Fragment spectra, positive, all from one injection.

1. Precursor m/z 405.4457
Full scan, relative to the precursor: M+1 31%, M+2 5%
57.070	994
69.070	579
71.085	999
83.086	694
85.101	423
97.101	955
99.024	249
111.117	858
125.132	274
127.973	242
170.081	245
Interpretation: The ion is best explained as C29H57+. Retention 11.9 min. Energy setting: 30.
Peak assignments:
57.070: C4H9+
69.070: C5H9+
71.085: C5H11+
83.086: C6H11+
85.101: C6H13+
97.101: C7H13+
111.117: C8H15+
125.132: C9H17+

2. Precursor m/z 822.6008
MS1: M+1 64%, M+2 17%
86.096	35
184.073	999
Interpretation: Best ion formula, uncertain: C47H85NO8P+. Retention 11.9 min. Energy setting: 30.
Peak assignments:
184.073: C5H15NO4P+

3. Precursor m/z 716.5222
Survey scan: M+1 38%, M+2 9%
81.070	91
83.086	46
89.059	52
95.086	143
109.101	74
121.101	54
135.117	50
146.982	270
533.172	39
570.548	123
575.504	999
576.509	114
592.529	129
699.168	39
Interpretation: C39H75NO8P+; most likely C39H74NO8P as [M+H]+. No structure assigned. Class: Glycerophospholipids. Retention 11.9 min. Energy setting: 30.
Peak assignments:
81.070: C6H9+
83.086: C6H11+
95.086: C7H11+
109.101: C8H13+
121.101: C9H13+
135.117: C10H15+
575.504: C37H67O4+
592.529: C37H70NO4+

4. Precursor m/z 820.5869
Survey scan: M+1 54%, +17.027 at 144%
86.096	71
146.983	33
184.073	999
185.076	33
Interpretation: C47H83NO8P+; most likely C47H82NO8P as [M+H]+. No structure assigned. Class: Glycerophospholipids. Retention 11.9 min. Energy setting: 30.
Peak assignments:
86.096: C5H12N+
184.073: C5H15NO4P+

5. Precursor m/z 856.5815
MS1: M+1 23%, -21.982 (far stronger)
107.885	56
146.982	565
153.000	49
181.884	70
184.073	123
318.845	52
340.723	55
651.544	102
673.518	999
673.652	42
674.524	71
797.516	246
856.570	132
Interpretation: C48H84NNaO8P+; most likely C48H84NO8P as [M+Na]+. No structure assigned. Class: Glycerophospholipids. Retention 11.9 min. Energy setting: 30.
Peak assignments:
146.982: C2H5NaO4P+
651.544: C38H77NaO4P+
673.518: C45H69O4+

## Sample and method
Species: Caenorhabditis elegans
MS platform: Thermo Orbitrap ID-X Tribrid
Method: positive mode lipidomics, C18
Medium: NGM plates with OP50, 51 mM NaCl
Genotype: wild type
Time: day 1 adult
Material: whole worms (day 1 adults)
Sample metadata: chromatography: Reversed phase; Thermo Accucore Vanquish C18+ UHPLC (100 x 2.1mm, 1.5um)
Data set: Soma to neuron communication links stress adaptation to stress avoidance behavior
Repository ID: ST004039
